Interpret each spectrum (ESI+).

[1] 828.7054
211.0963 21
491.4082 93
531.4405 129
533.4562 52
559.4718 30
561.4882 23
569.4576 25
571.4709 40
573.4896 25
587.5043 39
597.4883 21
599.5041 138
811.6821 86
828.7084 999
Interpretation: Level 3: TG 49:5 | C52H90O6 | [M+NH4]+. Only the total of carbons and double bonds is known. It comes off at 9.6 min.
Peak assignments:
  211.0963 C11H15O4+
  491.4082 C31H55O4+
  531.4405 C34H59O4+
  533.4562 C34H61O4+
  559.4718 C36H63O4+
  561.4882 C36H65O4+
  569.4576 C37H61O4+
  571.4709 C37H63O4+
  573.4896 C37H65O4+
  587.5043 C38H67O4+
  597.4883 C39H65O4+
  599.5041 C39H67O4+
  811.6821 C52H91O6+
  828.7084 C52H94NO6+ precursor

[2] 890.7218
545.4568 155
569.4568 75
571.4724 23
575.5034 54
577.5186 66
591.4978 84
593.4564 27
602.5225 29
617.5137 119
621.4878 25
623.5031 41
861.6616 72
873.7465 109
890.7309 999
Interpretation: Lipid: TG 54:9 (C57H92O6, [M+NH4]+). It comes off at 9.6 min.
Peak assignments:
  545.4568 C35H61O4+
  569.4568 C37H61O4+
  571.4724 C37H63O4+
  575.5034 C37H67O4+
  577.5186 C37H69O4+
  591.4978 C37H67O5+
  593.4564 C39H61O4+
  617.5137 C39H69O5+
  621.4878 C41H65O4+
  623.5031 C41H67O4+
  890.7309 C57H96NO6+ precursor

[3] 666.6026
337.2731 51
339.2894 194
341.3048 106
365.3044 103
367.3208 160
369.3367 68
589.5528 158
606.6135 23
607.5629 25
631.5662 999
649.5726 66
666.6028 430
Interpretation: Likely formula C41H76O5 ([M+NH4]+, ion C41H80NO5+). Class: Glycerolipids. It comes off at 8.5 min.
Peak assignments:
  337.2731 C21H37O3+
  339.2894 C21H39O3+
  341.3048 C21H41O3+
  365.3044 C23H41O3+
  367.3208 C23H43O3+
  369.3367 C23H45O3+
  589.5528 C39H73O3+
  631.5662 C41H75O4+
  649.5726 C41H77O5+
  666.6028 C41H80NO5+ precursor

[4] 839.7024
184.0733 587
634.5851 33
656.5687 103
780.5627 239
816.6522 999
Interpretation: sphingomyelin; SM 44:3;O2; C49H95N2O6P; [M+H]+. It comes off at 7.9 min.
Peak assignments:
  184.0733 C5H15NO4P+

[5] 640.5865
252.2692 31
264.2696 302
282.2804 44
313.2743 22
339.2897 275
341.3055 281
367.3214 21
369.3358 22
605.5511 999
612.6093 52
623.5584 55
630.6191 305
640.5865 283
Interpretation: The ion is C39H78NO5+. Class: Glycerolipids. It comes off at 8.5 min.
Peak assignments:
  264.2696 C18H34N+
  282.2804 C18H36NO+
  339.2897 C21H39O3+
  341.3055 C21H41O3+
  605.5511 C39H73O4+
  623.5584 C39H75O5+
  640.5865 C39H78NO5+ precursor

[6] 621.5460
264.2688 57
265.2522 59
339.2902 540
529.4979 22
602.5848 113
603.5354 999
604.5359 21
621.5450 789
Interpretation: The ion is C39H73O5+. It comes off at 8.0 min.
Peak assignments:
  265.2522 C18H33O+
  339.2902 C21H39O3+
  603.5354 C39H71O4+
  621.5450 C39H73O5+ precursor

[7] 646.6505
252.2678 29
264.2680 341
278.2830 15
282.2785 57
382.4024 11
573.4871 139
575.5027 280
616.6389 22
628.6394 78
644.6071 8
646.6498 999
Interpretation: The ion is C43H84NO2+. Class: Sphingolipids. It comes off at 9.0 min.
Peak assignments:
  252.2678 C17H34N+
  264.2680 C18H34N+
  278.2830 C19H36N+
  282.2785 C18H36NO+
  616.6389 C42H82NO+
  628.6394 C43H82NO+
  646.6498 C43H84NO2+ precursor

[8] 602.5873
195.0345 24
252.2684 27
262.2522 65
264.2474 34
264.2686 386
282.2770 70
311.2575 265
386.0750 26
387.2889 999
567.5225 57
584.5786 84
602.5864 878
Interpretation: Lipid: Cer 18:1;O2/22:1 (C40H77NO3, [M+H-H2O]+). It comes off at 8.0 min.
Peak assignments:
  262.2522 C18H32N+
  264.2686 C18H34N+
  584.5786 C40H74NO+
  602.5864 C40H76NO2+ precursor

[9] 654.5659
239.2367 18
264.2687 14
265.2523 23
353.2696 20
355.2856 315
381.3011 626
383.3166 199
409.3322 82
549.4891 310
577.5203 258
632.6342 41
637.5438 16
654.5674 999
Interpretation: Likely formula C39H72O6 ([M+NH4]+, ion C39H76NO6+). It comes off at 8.4 min.
Peak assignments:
  355.2856 C21H39O4+
  381.3011 C23H41O4+
  383.3166 C23H43O4+
  409.3322 C25H45O4+
  549.4891 C35H65O4+
  577.5203 C37H69O4+
  654.5674 C39H76NO6+ precursor

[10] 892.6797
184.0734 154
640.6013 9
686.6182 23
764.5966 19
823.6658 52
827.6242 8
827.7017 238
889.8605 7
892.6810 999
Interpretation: phosphatidylcholine; PC 44:5; C52H94NO8P; [M+H]+. Sum composition; the individual chains are not resolved. It comes off at 8.1 min.
Peak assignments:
  184.0734 C5H15NO4P+
  686.6182 C41H85NO4P+
  764.5966 C45H83NO6P+
  892.6810 C52H95NO8P+ precursor

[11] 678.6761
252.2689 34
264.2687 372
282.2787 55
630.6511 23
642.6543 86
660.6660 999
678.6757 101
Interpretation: Head-group and chain ions give ceramide: Cer 18:1;O2/26:0, C44H87NO3, [M+H]+. It comes off at 9.3 min.
Peak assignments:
  264.2687 C18H34N+
  282.2787 C18H36NO+
  642.6543 C44H84NO+
  660.6660 C44H86NO2+
  678.6757 C44H88NO3+ precursor

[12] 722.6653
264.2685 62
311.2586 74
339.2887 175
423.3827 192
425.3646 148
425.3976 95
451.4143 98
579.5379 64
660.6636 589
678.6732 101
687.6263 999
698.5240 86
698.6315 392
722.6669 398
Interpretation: The ion is C45H88NO5+. It comes off at 9.3 min.
Peak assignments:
  264.2685 C18H34N+
  311.2586 C19H35O3+
  339.2887 C21H39O3+
  423.3827 C27H51O3+
  425.3646 C26H49O4+
  425.3976 C27H53O3+
  451.4143 C29H55O3+
  579.5379 C37H71O4+
  660.6636 C44H86NO2+
  678.6732 C44H88NO3+
  687.6263 C45H83O4+
  722.6669 C45H88NO5+ precursor

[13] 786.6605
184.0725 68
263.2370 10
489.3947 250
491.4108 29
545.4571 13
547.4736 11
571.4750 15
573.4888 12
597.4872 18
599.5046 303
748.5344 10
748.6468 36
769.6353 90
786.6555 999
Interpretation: [M+NH4]+ of TG 46:5, C49H84O6 (rule-based lipid annotation). Sum composition; the individual chains are not resolved. It comes off at 9.1 min.
Peak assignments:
  489.3947 C31H53O4+
  491.4108 C31H55O4+
  545.4571 C35H61O4+
  571.4750 C37H63O4+
  573.4888 C37H65O4+
  597.4872 C39H65O4+
  599.5046 C39H67O4+
  748.6468 C46H86NO6+
  769.6353 C49H85O6+
  786.6555 C49H88NO6+ precursor

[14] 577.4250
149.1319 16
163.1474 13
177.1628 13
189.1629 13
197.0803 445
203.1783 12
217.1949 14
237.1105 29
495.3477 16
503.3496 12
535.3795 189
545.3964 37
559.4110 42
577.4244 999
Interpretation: Level 4: C38H57O4+. It comes off at 9.4 min.
Peak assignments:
  197.0803 C10H13O4+
  535.3795 C35H51O4+
  545.3964 C37H53O3+
  577.4244 C38H57O4+ precursor

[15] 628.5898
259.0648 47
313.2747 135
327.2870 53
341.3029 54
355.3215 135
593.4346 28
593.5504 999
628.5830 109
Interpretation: Likely formula C38H74O5 ([M+NH4]+, ion C38H78NO5+). It comes off at 8.6 min.
Peak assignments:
  313.2747 C19H37O3+
  355.3215 C22H43O3+
  593.5504 C38H73O4+
  628.5830 C38H78NO5+ precursor

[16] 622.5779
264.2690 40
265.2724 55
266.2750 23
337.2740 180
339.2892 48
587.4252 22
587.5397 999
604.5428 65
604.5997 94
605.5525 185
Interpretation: Likely formula C39H72O4 ([M+NH4]+, ion C39H76NO4+). It comes off at 8.2 min.
Peak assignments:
  264.2690 C18H34N+
  337.2740 C21H37O3+
  339.2892 C21H39O3+
  587.5397 C39H71O3+
  605.5525 C39H73O4+

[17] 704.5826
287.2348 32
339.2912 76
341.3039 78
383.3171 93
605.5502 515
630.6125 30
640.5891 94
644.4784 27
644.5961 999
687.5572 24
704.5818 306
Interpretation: Best ion formula, uncertain: C43H78NO6+. It comes off at 8.5 min.
Peak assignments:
  341.3039 C21H41O3+
  383.3171 C23H43O4+
  605.5502 C39H73O4+
  704.5818 C43H78NO6+ precursor

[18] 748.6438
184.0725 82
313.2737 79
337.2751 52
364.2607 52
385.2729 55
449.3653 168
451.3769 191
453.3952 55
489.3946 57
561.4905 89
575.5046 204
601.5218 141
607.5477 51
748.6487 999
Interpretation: Precursor ion composition C46H86NO6+; no structure assigned. It comes off at 9.1 min.
Peak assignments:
  184.0725 C9H12O4+•
  313.2737 C19H37O3+
  337.2751 C21H37O3+
  364.2607 C22H36O4+•
  385.2729 C25H37O3+
  451.3769 C28H51O4+
  453.3952 C28H53O4+
  489.3946 C31H53O4+
  561.4905 C36H65O4+
  575.5046 C37H67O4+
  601.5218 C39H69O4+
  748.6487 C46H86NO6+ precursor

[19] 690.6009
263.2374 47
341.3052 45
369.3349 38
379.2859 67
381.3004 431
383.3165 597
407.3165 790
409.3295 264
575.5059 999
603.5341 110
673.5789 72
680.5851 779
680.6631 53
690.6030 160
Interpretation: The ion is C43H80NO5+. It comes off at 8.4 min.
Peak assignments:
  263.2374 C18H31O+
  341.3052 C21H41O3+
  379.2859 C23H39O4+
  381.3004 C23H41O4+
  383.3165 C23H43O4+
  407.3165 C25H43O4+
  409.3295 C25H45O4+
  603.5341 C39H71O4+
  673.5789 C43H77O5+
  690.6030 C43H80NO5+ precursor

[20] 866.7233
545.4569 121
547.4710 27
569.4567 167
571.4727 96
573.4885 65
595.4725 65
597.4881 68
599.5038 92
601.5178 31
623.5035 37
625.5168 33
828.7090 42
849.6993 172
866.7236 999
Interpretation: The ion is C55H96NO6+. It comes off at 9.6 min.
Peak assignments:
  545.4569 C35H61O4+
  547.4710 C35H63O4+
  569.4567 C37H61O4+
  571.4727 C37H63O4+
  573.4885 C37H65O4+
  595.4725 C39H63O4+
  597.4881 C39H65O4+
  599.5038 C39H67O4+
  601.5178 C39H69O4+
  623.5035 C41H67O4+
  625.5168 C41H69O4+
  828.7090 C52H94NO6+
  849.6993 C55H93O6+
  866.7236 C55H96NO6+ precursor

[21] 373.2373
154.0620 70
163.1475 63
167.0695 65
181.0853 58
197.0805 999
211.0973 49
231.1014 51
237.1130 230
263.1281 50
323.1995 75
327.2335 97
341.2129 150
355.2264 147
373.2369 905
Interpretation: The ion is C23H33O4+. It comes off at 9.5 min.
Peak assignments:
  163.1475 C12H19+
  167.0695 C9H11O3+
  181.0853 C10H13O3+
  197.0805 C10H13O4+
  211.0973 C11H15O4+
  231.1014 C14H15O3+
  237.1130 C13H17O4+
  263.1281 C15H19O4+
  323.1995 C22H27O2+
  327.2335 C22H31O2+
  341.2129 C22H29O3+
  355.2264 C23H31O3+
  373.2369 C23H33O4+ precursor

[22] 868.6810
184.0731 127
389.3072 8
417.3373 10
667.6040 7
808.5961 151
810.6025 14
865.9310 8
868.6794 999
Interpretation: phosphatidylcholine; PC 42:3; C50H94NO8P; [M+H]+. Sum composition; the individual chains are not resolved. It comes off at 8.1 min.
Peak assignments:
  184.0731 C5H15NO4P+
  417.3373 C27H45O3+
  667.6040 C45H79O3+
  808.5961 C47H85O8P+•
  868.6794 C50H95NO8P+ precursor

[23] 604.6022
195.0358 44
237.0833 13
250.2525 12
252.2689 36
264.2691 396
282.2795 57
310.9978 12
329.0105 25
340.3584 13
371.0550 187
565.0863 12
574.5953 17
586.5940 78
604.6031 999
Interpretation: The ion is C40H78NO2+. Class: Sphingolipids. It comes off at 8.5 min.
Peak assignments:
  252.2689 C17H34N+
  264.2691 C18H34N+
  282.2795 C18H36NO+
  574.5953 C39H76NO+
  586.5940 C40H76NO+
  604.6031 C40H78NO2+ precursor

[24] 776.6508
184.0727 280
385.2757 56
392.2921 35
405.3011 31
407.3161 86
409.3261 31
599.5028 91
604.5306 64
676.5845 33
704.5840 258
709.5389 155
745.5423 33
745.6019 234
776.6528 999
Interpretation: Lipid: PC O-36:0 (C44H90NO7P, [M+H]+). Only the total of carbons and double bonds is known. It comes off at 8.3 min.
Peak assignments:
  184.0727 C5H15NO4P+
  392.2921 C20H43NO4P+
  405.3011 C25H41O4+
  407.3161 C25H43O4+
  704.5840 C44H81O4P+•
  776.6528 C44H91NO7P+ precursor

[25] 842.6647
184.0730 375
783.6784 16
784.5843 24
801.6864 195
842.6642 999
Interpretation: PC 40:2, C48H92NO8P, [M+H]+; phosphatidylcholine by its class-specific fragments. It comes off at 8.0 min.
Peak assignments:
  184.0730 C5H15NO4P+
  784.5843 C44H83NO8P+
  842.6642 C48H93NO8P+ precursor

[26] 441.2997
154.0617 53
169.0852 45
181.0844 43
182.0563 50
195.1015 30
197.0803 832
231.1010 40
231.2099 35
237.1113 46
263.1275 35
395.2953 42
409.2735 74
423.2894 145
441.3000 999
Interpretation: Best ion formula, uncertain: C28H41O4+. It comes off at 9.4 min.
Peak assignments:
  169.0852 C9H13O3+
  197.0803 C10H13O4+
  231.1010 C14H15O3+
  231.2099 C17H27+
  237.1113 C13H17O4+
  263.1275 C15H19O4+
  395.2953 C27H39O2+
  409.2735 C27H37O3+
  423.2894 C28H39O3+
  441.3000 C28H41O4+ precursor

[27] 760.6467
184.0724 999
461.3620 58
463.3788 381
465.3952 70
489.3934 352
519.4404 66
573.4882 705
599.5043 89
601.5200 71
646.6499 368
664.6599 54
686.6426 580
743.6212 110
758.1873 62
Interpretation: Level 4: C47H86NO6+. It comes off at 9.1 min.
Peak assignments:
  184.0724 C9H12O4+•
  461.3620 C29H49O4+
  463.3788 C29H51O4+
  465.3952 C29H53O4+
  489.3934 C31H53O4+
  519.4404 C33H59O4+
  573.4882 C37H65O4+
  599.5043 C39H67O4+
  601.5200 C39H69O4+
  646.6499 C43H84NO2+
  686.6426 C45H84NO3+
  743.6212 C47H83O6+

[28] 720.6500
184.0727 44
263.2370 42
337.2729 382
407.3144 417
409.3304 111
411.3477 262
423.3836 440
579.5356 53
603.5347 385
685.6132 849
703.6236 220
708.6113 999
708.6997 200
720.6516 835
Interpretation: diacylglycerol; DG 18:2_24:1; C45H82O5; [M+NH4]+. Chain lengths come from the fragments; sn-positions and double-bond positions are open. It comes off at 9.0 min.
Peak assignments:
  263.2370 C18H31O+
  337.2729 C21H37O3+
  407.3144 C25H43O4+
  409.3304 C25H45O4+
  411.3477 C25H47O4+
  423.3836 C27H51O3+
  579.5356 C37H71O4+
  603.5347 C39H71O4+
  685.6132 C45H81O4+
  703.6236 C45H83O5+
  720.6516 C45H86NO5+ precursor

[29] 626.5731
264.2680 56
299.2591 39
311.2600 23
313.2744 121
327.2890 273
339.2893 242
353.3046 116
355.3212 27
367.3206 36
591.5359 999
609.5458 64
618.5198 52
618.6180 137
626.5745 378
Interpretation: [M+NH4]+ of DG 35:1, C38H72O5 (rule-based lipid annotation). It comes off at 8.1 min.
Peak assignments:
  264.2680 C18H34N+
  313.2744 C19H37O3+
  327.2890 C20H39O3+
  339.2893 C21H39O3+
  353.3046 C22H41O3+
  591.5359 C38H71O4+
  609.5458 C38H73O5+
  626.5745 C38H76NO5+ precursor

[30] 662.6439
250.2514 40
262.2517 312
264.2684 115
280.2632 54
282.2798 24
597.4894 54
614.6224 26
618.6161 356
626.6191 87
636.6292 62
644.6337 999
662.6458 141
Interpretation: Best ion formula, uncertain: C43H84NO3+. It comes off at 8.7 min.
Peak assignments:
  250.2514 C17H32N+
  262.2517 C18H32N+
  264.2684 C18H34N+
  280.2632 C18H34NO+
  618.6161 C41H80NO2+
  636.6292 C41H82NO3+
  644.6337 C43H82NO2+
  662.6458 C43H84NO3+ precursor

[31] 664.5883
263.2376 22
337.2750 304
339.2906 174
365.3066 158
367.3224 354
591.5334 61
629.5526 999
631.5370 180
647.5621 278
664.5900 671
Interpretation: [M+NH4]+ of DG 38:3, C41H74O5 (rule-based lipid annotation). Sum composition; the individual chains are not resolved. It comes off at 8.1 min.
Peak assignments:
  337.2750 C21H37O3+
  339.2906 C21H39O3+
  365.3066 C23H41O3+
  367.3224 C23H43O3+
  591.5334 C38H71O4+
  629.5526 C41H73O4+
  647.5621 C41H75O5+
  664.5900 C41H78NO5+ precursor

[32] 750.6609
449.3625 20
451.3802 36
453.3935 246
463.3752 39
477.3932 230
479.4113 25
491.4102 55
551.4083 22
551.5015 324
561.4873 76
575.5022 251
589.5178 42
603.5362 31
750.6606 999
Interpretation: triacylglycerol; TG 43:2; C46H84O6; [M+NH4]+. It comes off at 9.4 min.
Peak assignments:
  449.3625 C28H49O4+
  451.3802 C28H51O4+
  453.3935 C28H53O4+
  477.3932 C30H53O4+
  479.4113 C30H55O4+
  491.4102 C31H55O4+
  551.5015 C35H67O4+
  561.4873 C36H65O4+
  575.5022 C37H67O4+
  589.5178 C38H69O4+
  603.5362 C39H71O4+
  750.6606 C46H88NO6+ precursor

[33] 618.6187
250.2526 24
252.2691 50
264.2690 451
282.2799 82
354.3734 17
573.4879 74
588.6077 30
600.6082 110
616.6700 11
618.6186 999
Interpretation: The ion is C41H80NO2+. It comes off at 8.7 min.
Peak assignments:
  250.2526 C17H32N+
  252.2691 C17H34N+
  264.2690 C18H34N+
  282.2799 C18H36NO+
  588.6077 C40H78NO+
  600.6082 C41H78NO+
  618.6186 C41H80NO2+ precursor

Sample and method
Organism: Rattus norvegicus
Preparation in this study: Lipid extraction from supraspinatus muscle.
Sample metadata: time: 30 days after surgery; setting: right shoulder; material: supraspinatus muscle; health: rotator cuff tear
Project: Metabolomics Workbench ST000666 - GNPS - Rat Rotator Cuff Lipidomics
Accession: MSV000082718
